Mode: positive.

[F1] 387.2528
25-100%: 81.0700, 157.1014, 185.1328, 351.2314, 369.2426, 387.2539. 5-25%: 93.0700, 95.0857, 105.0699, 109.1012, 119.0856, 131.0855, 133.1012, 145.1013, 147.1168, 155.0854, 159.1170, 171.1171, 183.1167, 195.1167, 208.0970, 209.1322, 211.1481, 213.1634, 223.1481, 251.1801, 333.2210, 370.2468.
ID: Level 3: related to the [M+H-H2O]+ ion of cholic acid, CC(CCC(=O)O)C1CCC2C3C(O)CC4CC(O)CCC4(C)C3CC(O)C12C, with -H4 (-4.0313 Da). (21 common, 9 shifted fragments) Ion formula C24H35O4+. The formula is firmer than the structure. Retention time: 3.6 min.
Peak formulas, by exact mass: 81.0700 C6H9+; 93.0700 C7H9+; 95.0857 C7H11+; 105.0699 C8H9+; 109.1012 C8H13+; 119.0856 C9H11+; 131.0855 C10H11+; 133.1012 C10H13+; 145.1013 C11H13+; 147.1168 C11H15+; 155.0854 C12H11+; 157.1014 C12H13+; 159.1170 C12H15+; 171.1171 C13H15+; 183.1167 C14H15+; 185.1328 C14H17+; 195.1167 C15H15+; 209.1322 C16H17+; 211.1481 C16H19+; 213.1634 C16H21+; 223.1481 C17H19+; 333.2210 C24H29O+ loss of 3 H2O; 351.2314 C24H31O2+ loss of 2 H2O; 369.2426 C24H33O3+ loss of H2O; 387.2539 C24H35O4+ precursor

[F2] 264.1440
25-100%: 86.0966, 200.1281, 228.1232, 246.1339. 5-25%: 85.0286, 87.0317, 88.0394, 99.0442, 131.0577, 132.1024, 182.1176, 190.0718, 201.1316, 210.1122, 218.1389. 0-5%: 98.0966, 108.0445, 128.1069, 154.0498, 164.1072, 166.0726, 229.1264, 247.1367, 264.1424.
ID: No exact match. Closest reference: a known compound, CC(C)(C)C(N)C(=O)OCC(=O)C(O)C(O)C(O)CO ([M+H]+ 294.1547), shifted by -30.0106 (-CH2O). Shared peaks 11, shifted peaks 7. Likely C11H21NO6, observed as [M+H]+. The formula is firmer than the structure. Retention time: 0.4 min.
Peak formulas, by exact mass: 85.0286 C4H5O2+; 86.0966 C5H12N+; 98.0966 C6H12N+; 128.1069 C7H14NO+; 132.1024 C6H14NO2+; 164.1072 C10H14NO+; 182.1176 C10H16NO2+ loss of CH6O4; 200.1281 C10H18NO3+ loss of CH2O2 + H2O; 210.1122 C11H16NO3+ loss of 3 H2O; 218.1389 C10H20NO4+ loss of CH2O2; 228.1232 C11H18NO4+ loss of 2 H2O; 246.1339 C11H20NO5+ loss of H2O; 264.1424 C11H22NO6+ precursor

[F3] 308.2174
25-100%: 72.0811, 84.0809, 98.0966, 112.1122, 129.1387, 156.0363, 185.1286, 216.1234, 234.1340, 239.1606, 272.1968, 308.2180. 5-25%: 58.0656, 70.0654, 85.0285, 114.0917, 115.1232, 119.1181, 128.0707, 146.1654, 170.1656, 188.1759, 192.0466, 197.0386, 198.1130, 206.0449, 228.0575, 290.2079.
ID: Likely formula C13H29N3O5 ([M+H]+, ion C13H30N3O5+). (p = 0.91). Retention time: 0.3 min.
Peak formulas, by exact mass: 58.0656 C3H8N+; 70.0654 C4H8N+; 72.0811 C4H10N+; 84.0809 C5H10N+; 85.0285 C4H5O2+; 98.0966 C6H12N+; 112.1122 C7H14N+; 114.0917 C6H12NO+; 115.1232 C6H15N2+; 119.1181 C5H15N2O+; 128.0707 C6H10NO2+; 129.1387 C7H17N2+; 146.1654 C7H20N3+; 170.1656 C9H20N3+; 188.1759 C9H22N3O+; 198.1130 C10H16NO3+; 216.1234 C10H18NO4+ loss of C3H12N2O; 234.1340 C10H20NO5+ loss of C3H10N2; 239.1606 C9H23N2O5+ loss of C4H7N; 272.1968 C13H26N3O3+ loss of 2 H2O; 290.2079 C13H28N3O4+ loss of H2O; 308.2180 C13H30N3O5+ precursor

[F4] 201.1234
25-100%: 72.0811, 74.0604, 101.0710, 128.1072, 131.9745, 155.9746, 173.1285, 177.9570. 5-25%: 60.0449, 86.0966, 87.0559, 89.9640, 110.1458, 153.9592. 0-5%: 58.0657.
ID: The ion is C9H17N2O3+. Class: Carboxylic acids and derivatives. (p = 0.99). Retention time: 2.1 min.
Candidates for C9H16N2O3 [M+H]+, with the chance of each: 3-[(1R)-1-hydroxyethyl]-6-propan-2-ylpiperazine-2,5-dione, CC(C)C1NC(=O)C(C(C)O)NC1=O (0.26); none of these (0.74)
Peak formulas, by exact mass: 58.0657 C3H8N+; 60.0449 C2H6NO+; 72.0811 C4H10N+; 74.0604 C3H8NO+; 86.0966 C5H12N+; 87.0559 C3H7N2O+; 101.0710 C4H9N2O+; 128.1072 C7H14NO+ loss of C2H3NO2; 173.1285 C8H17N2O2+ loss of CO

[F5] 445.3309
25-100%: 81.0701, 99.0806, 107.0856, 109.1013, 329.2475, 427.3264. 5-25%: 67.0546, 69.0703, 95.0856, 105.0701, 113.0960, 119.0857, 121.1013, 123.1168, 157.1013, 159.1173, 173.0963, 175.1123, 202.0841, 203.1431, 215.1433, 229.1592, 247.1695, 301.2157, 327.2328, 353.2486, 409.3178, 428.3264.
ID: Likely formula C28H44O4 ([M+H]+, ion C28H45O4+). Class: Steroids and steroid derivatives. (p = 0.81). Retention time: 3.9 min.
Peak formulas, by exact mass: 67.0546 C5H7+; 69.0703 C5H9+; 81.0701 C6H9+; 95.0856 C7H11+; 99.0806 C6H11O+; 105.0701 C8H9+; 107.0856 C8H11+; 109.1013 C8H13+; 113.0960 C7H13O+; 119.0857 C9H11+; 121.1013 C9H13+; 123.1168 C9H15+; 157.1013 C12H13+; 159.1173 C12H15+; 173.0963 C12H13O+; 175.1123 C12H15O+; 203.1431 C14H19O+; 215.1433 C15H19O+; 229.1592 C16H21O+; 247.1695 C16H23O2+; 301.2157 C20H29O2+; 327.2328 C22H31O2+; 329.2475 C22H33O2+

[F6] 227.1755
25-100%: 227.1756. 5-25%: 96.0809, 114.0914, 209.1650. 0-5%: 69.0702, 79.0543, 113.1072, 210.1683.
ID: The ion is C12H23N2O2+. (p = 0.99). Retention time: 0.9 min.
Peak formulas, by exact mass: 69.0702 C5H9+; 79.0543 C6H7+; 96.0809 C6H10N+; 113.1072 C6H13N2+; 114.0914 C6H12NO+; 209.1650 C12H21N2O+ loss of H2O; 227.1756 C12H23N2O2+ precursor

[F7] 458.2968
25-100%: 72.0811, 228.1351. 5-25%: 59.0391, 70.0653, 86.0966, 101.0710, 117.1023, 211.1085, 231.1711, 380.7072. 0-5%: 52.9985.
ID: Likely formula C21H39N5O6 ([M+H]+, ion C21H40N5O6+). (p = 0.98). Retention time: 2.7 min.
Candidates for C21H39N5O6 [M+H]+, with the chance of each: CC(C)CC(NC(=O)C(NC(=O)C(CCC(N)=O)NC(=O)C(N)C(C)C)C(C)C)C(=O)O (in silico) (0.07); CCC(C)C(NC(=O)C(NC(=O)C(CCC(N)=O)NC(=O)C(N)C(C)C)C(C)C)C(=O)O (in silico) (0.03); none of these (0.90)
Peak formulas, by exact mass: 70.0653 C4H8N+; 72.0811 C4H10N+; 86.0966 C5H12N+; 101.0710 C4H9N2O+; 117.1023 C5H13N2O+; 211.1085 C10H15N2O3+; 228.1351 C10H18N3O3+; 231.1711 C11H23N2O3+

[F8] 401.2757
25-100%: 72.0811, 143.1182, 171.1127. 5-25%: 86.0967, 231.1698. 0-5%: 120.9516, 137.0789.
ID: Likely formula C19H36N4O5 ([M+H]+, ion C19H37N4O5+). (p = 0.98). Retention time: 2.7 min.
Candidates for C19H36N4O5 [M+H]+, with the chance of each: CC(C)CC(NC(=O)C(NC(=O)C(C)NC(=O)C(N)C(C)C)C(C)C)C(=O)O (in silico) (0.14); CCC(C)C(NC(=O)C(NC(=O)C(C)NC(=O)C(N)C(C)C)C(C)C)C(=O)O (0.11); none of these (0.75)
Peak formulas, by exact mass: 72.0811 C4H10N+; 86.0967 C5H12N+; 143.1182 C7H15N2O+; 171.1127 C8H15N2O2+; 231.1698 C11H23N2O3+

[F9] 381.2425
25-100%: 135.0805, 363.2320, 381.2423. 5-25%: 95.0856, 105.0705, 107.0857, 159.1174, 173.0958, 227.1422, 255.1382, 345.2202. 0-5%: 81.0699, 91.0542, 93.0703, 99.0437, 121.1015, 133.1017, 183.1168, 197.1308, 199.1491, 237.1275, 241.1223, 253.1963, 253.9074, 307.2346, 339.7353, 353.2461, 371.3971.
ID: Best ion formula, uncertain: C25H33O3+. (p = 0.88). Retention time: 4.2 min.
Peak formulas, by exact mass: 81.0699 C6H9+; 91.0542 C7H7+; 93.0703 C7H9+; 95.0856 C7H11+; 99.0437 C5H7O2+; 105.0705 C8H9+; 107.0857 C8H11+; 121.1015 C9H13+; 133.1017 C10H13+; 135.0805 C9H11O+; 159.1174 C12H15+; 173.0958 C12H13O+; 183.1168 C14H15+; 199.1491 C15H19+; 237.1275 C17H17O+; 241.1223 C16H17O2+; 253.1963 C19H25+; 255.1382 C17H19O2+; 345.2202 C25H29O+ loss of 2 H2O; 363.2320 C25H31O2+ loss of H2O; 381.2423 C25H33O3+ precursor

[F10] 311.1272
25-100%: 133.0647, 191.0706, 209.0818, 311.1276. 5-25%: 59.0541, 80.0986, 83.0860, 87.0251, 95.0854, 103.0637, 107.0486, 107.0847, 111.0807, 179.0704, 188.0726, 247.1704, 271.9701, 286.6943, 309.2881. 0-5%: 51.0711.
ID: The ion is C19H19O4+. (p = 0.99). Retention time: 3.6 min.
Peak formulas, by exact mass: 83.0860 C6H11+; 95.0854 C7H11+; 107.0486 C7H7O+; 107.0847 C8H11+; 111.0807 C7H11O+; 133.0647 C9H9O+; 179.0704 C10H11O3+; 191.0706 C11H11O3+; 209.0818 C11H13O4+; 311.1276 C19H19O4+ precursor

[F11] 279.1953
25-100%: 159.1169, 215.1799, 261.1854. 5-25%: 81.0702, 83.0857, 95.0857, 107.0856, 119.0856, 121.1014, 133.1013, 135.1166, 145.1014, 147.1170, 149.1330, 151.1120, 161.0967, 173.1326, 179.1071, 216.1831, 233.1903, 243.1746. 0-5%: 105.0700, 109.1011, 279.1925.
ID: Level 3: related to the [M+H]+ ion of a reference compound, CC(C)=CCCC(C)C1CCC(C)C12CC=C(C(=O)O)C(O)C2, with -C3H6 (-42.0470 Da). (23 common, 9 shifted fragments) That gives C17H26O3 ([M+H]+). The scaffold is a hypothesis. Retention time: 3.8 min.
Peak formulas, by exact mass: 81.0702 C6H9+; 83.0857 C6H11+; 95.0857 C7H11+; 105.0700 C8H9+; 107.0856 C8H11+; 109.1011 C8H13+; 119.0856 C9H11+; 121.1014 C9H13+; 133.1013 C10H13+; 135.1166 C10H15+; 145.1014 C11H13+; 147.1170 C11H15+; 149.1330 C11H17+; 159.1169 C12H15+; 173.1326 C13H17+; 179.1071 C11H15O2+; 215.1799 C16H23+ loss of CH2O2 + H2O; 243.1746 C17H23O+ loss of 2 H2O; 261.1854 C17H25O2+ loss of H2O; 279.1925 C17H27O3+ precursor

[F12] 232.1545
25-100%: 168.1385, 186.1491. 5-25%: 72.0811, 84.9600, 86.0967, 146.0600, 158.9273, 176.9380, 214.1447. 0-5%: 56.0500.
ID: The ion is C11H22NO4+. Class: Carboxylic acids and derivatives. (p = 1.00). Retention time: 2.3 min.
Peak formulas, by exact mass: 56.0500 C3H6N+; 72.0811 C4H10N+; 86.0967 C5H12N+; 168.1385 C10H18NO+ loss of CH2O2 + H2O; 186.1491 C10H20NO2+ loss of CH2O2; 214.1447 C11H20NO3+ loss of H2O

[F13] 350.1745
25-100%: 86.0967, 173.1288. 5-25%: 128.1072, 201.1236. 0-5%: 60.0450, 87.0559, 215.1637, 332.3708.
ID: Likely formula C14H27N3O5S ([M+H]+, ion C14H28N3O5S+). Class: Carboxylic acids and derivatives. (p = 0.99). Retention time: 2.0 min.
Candidates for C14H27N3O5S [M+H]+, with the chance of each: Ser-Ile-Met, CCC(C)C(NC(=O)C(N)CO)C(=O)NC(CCSC)C(=O)O (0.11); Ser-Leu-Met, CSCCC(NC(=O)C(CC(C)C)NC(=O)C(N)CO)C(=O)O (0.06); none of these (0.83)
Peak formulas, by exact mass: 60.0450 C2H6NO+; 86.0967 C5H12N+; 87.0559 C3H7N2O+; 128.1072 C7H14NO+; 173.1288 C8H17N2O2+; 201.1236 C9H17N2O3+; 215.1637 C12H23O3+

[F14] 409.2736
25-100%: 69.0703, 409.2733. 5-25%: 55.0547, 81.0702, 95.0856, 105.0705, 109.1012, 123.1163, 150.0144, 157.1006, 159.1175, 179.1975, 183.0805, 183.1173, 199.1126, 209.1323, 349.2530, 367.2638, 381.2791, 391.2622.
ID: The ion is C27H37O3+. (p = 0.99). Retention time: 4.4 min.
Peak formulas, by exact mass: 55.0547 C4H7+; 69.0703 C5H9+; 81.0702 C6H9+; 95.0856 C7H11+; 105.0705 C8H9+; 109.1012 C8H13+; 123.1163 C9H15+; 157.1006 C12H13+; 159.1175 C12H15+; 183.0805 C13H11O+; 183.1173 C14H15+; 199.1126 C14H15O+; 209.1323 C16H17+; 349.2530 C25H33O+ loss of C2H4O2; 367.2638 C25H35O2+ loss of C2H2O; 381.2791 C26H37O2+ loss of CO; 391.2622 C27H35O2+ loss of H2O; 409.2733 C27H37O3+ precursor

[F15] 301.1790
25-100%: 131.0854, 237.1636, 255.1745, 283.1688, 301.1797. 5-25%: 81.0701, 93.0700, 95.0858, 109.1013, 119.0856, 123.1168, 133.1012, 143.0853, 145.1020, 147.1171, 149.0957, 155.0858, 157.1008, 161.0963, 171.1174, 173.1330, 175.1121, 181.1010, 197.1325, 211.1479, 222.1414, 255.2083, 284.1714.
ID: Level 3: related to the [M+H-H2O]+ ion of 9-hydroxy-7-(2-hydroxypropan-2-yl)-1,4a-dimethyl-2,3,4,9,10,10a-hexahydrophenanthrene-1-carboxylic acid, CC(C)(O)c1ccc2c(c1)C(O)CC1C(C)(C(=O)O)CCCC21C, with -CH2 (-14.0157 Da). 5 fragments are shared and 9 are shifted. That gives C19H25O3+. Treat the relationship as a lead only. Retention time: 4.2 min.
Peak formulas, by exact mass: 81.0701 C6H9+; 95.0858 C7H11+; 131.0854 C10H11+; 143.0853 C11H11+; 145.1020 C11H13+; 155.0858 C12H11+; 157.1008 C12H13+; 161.0963 C11H13O+; 171.1174 C13H15+; 175.1121 C12H15O+; 181.1010 C14H13+; 197.1325 C15H17+; 211.1479 C16H19+ loss of C3H6O3; 237.1636 C18H21+ loss of CH2O2 + H2O; 255.1745 C18H23O+ loss of CH2O2; 283.1688 C19H23O2+ loss of H2O; 301.1797 C19H25O3+ precursor

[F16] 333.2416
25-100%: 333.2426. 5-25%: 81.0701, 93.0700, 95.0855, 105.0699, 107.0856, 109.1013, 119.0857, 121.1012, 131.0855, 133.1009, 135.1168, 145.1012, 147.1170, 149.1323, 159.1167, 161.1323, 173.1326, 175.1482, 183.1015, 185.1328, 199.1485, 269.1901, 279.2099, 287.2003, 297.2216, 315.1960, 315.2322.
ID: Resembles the [M+H-H2O]+ spectrum of FA 18:3;O (m/z 277.2162); the precursor differs by +C3H4O. (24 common, 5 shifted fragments) That gives C21H33O3+. The link is tentative. Retention time: 4.2 min.
Peak formulas, by exact mass: 81.0701 C6H9+; 93.0700 C7H9+; 95.0855 C7H11+; 105.0699 C8H9+; 107.0856 C8H11+; 109.1013 C8H13+; 119.0857 C9H11+; 121.1012 C9H13+; 131.0855 C10H11+; 133.1009 C10H13+; 135.1168 C10H15+; 145.1012 C11H13+; 147.1170 C11H15+; 149.1323 C11H17+; 159.1167 C12H15+; 161.1323 C12H17+; 173.1326 C13H17+; 175.1482 C13H19+; 185.1328 C14H17+; 199.1485 C15H19+; 269.1901 C19H25O+ loss of C2H8O2; 287.2003 C19H27O2+ loss of C2H6O; 297.2216 C21H29O+ loss of 2 H2O; 315.2322 C21H31O2+ loss of H2O; 333.2426 C21H33O3+ precursor

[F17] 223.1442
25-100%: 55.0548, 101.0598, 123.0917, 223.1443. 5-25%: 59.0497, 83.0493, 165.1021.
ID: Best ion formula, uncertain: C12H19N2O2+. (p = 0.84). Retention time: 0.5 min.
Peak formulas, by exact mass: 55.0548 C4H7+; 59.0497 C3H7O+; 83.0493 C5H7O+; 101.0598 C5H9O2+; 123.0917 C7H11N2+; 165.1021 C9H13N2O+ loss of C3H6O; 223.1443 C12H19N2O2+ precursor

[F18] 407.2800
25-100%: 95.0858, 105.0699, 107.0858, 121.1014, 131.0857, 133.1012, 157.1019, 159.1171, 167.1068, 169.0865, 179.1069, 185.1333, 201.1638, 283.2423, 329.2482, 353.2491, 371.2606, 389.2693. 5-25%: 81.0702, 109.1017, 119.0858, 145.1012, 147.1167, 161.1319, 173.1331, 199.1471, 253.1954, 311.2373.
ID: Likely formula C24H38O5 ([M+H]+, ion C24H39O5+). Class: Steroids and steroid derivatives. (p = 0.98). Retention time: 3.9 min.
Peak formulas, by exact mass: 81.0702 C6H9+; 95.0858 C7H11+; 105.0699 C8H9+; 107.0858 C8H11+; 109.1017 C8H13+; 119.0858 C9H11+; 121.1014 C9H13+; 131.0857 C10H11+; 133.1012 C10H13+; 145.1012 C11H13+; 147.1167 C11H15+; 157.1019 C12H13+; 159.1171 C12H15+; 161.1319 C12H17+; 167.1068 C10H15O2+; 169.0865 C9H13O3+; 173.1331 C13H17+; 179.1069 C11H15O2+; 185.1333 C14H17+; 201.1638 C15H21+; 283.2423 C21H31+; 311.2373 C22H31O+ loss of C2H8O4; 329.2482 C22H33O2+ loss of C2H6O3; 353.2491 C24H33O2+ loss of 3 H2O; 389.2693 C24H37O4+ loss of H2O

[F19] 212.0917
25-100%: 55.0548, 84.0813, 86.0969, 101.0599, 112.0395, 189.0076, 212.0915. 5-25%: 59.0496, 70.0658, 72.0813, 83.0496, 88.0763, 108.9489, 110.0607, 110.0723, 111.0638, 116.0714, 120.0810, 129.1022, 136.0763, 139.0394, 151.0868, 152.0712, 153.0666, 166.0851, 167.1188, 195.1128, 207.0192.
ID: The ion is C10H14NO4+. (p = 0.99). Retention time: 0.5 min.
Peak formulas, by exact mass: 55.0548 C4H7+; 59.0496 C3H7O+; 70.0658 C4H8N+; 72.0813 C4H10N+; 83.0496 C5H7O+; 84.0813 C5H10N+; 88.0763 C4H10NO+; 101.0599 C5H9O2+; 110.0607 C6H8NO+; 112.0395 C5H6NO2+; 116.0714 C5H10NO2+ loss of C5H4O2; 120.0810 C8H10N+ loss of C2H4O4; 136.0763 C8H10NO+ loss of C2H4O3; 139.0394 C7H7O3+ loss of C3H7NO; 152.0712 C8H10NO2+ loss of C2H4O2; 212.0915 C10H14NO4+ precursor

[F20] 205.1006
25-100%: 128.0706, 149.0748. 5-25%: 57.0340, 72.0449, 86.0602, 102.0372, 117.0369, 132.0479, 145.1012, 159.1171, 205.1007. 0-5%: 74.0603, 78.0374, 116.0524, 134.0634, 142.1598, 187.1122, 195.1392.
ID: Likely formula C8H16N2O2S ([M+H]+, ion C8H17N2O2S+). Class: Carboxylic acids and derivatives. (p = 0.92). Retention time: 3.0 min.
Candidates for C8H16N2O2S [M+H]+, with the chance of each: CCC(=O)NCCC(=O)NCCS (in silico) (0.10); none of these (0.90)
Peak formulas, by exact mass: 57.0340 C3H5O+; 72.0449 C3H6NO+; 74.0603 C3H8NO+; 78.0374 C2H8NS+; 86.0602 C4H8NO+; 102.0372 C4H8NS+; 116.0524 C5H10NS+ loss of C3H7NO2; 117.0369 C5H9OS+ loss of C3H8N2O; 128.0706 C6H10NO2+ loss of C2H7NS; 132.0479 C5H10NOS+ loss of C3H7NO; 134.0634 C5H12NOS+ loss of C3H5NO; 149.0748 C5H13N2OS+ loss of C3H4O; 205.1007 C8H17N2O2S+ precursor

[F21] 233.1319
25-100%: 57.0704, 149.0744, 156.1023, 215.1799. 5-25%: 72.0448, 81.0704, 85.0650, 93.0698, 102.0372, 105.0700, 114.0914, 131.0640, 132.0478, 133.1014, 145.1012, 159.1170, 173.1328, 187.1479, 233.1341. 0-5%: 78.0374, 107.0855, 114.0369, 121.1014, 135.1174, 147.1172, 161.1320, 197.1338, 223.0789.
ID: Likely formula C10H20N2O2S ([M+H]+, ion C10H21N2O2S+). Class: Carboxylic acids and derivatives. (p = 0.94). Retention time: 3.8 min.
Candidates for C10H20N2O2S [M+H]+, with the chance of each: CCC(C)C(=O)NCCC(=O)NCCS (in silico) (0.15); none of these (0.85)
Peak formulas, by exact mass: 57.0704 C4H9+; 72.0448 C3H6NO+; 81.0704 C6H9+; 85.0650 C5H9O+; 93.0698 C7H9+; 102.0372 C4H8NS+; 105.0700 C8H9+; 107.0855 C8H11+; 114.0369 C5H8NS+; 114.0914 C6H12NO+; 121.1014 C9H13+; 131.0640 C5H11N2S+; 132.0478 C5H10NOS+; 133.1014 C10H13+; 135.1174 C10H15+ loss of H6N2O2S; 149.0744 C5H13N2OS+ loss of C5H8O; 156.1023 C8H14NO2+ loss of C2H7NS; 233.1341 C10H21N2O2S+ precursor

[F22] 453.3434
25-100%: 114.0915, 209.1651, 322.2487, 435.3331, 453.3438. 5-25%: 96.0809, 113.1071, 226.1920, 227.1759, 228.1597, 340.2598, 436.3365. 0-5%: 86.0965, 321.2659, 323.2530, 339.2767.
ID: The ion is C24H45N4O4+. Class: Lactams. (p = 0.99). Retention time: 2.9 min.
Peak formulas, by exact mass: 96.0809 C6H10N+; 113.1071 C6H13N2+; 114.0915 C6H12NO+; 209.1651 C12H21N2O+; 226.1920 C12H24N3O+; 227.1759 C12H23N2O2+; 228.1597 C12H22NO3+; 322.2487 C18H32N3O2+; 339.2767 C18H35N4O2+; 340.2598 C18H34N3O3+; 435.3331 C24H43N4O3+ loss of H2O; 453.3438 C24H45N4O4+ precursor

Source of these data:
Sample origin: Rattus norvegicus
Instrument: Q Exactive
Preparation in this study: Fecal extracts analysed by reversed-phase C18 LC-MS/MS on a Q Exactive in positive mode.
Sample: material: feces; setting: normal light-dark cycle; treatment: prebiotic diet
Study: ONR Primary - Rat - fecal
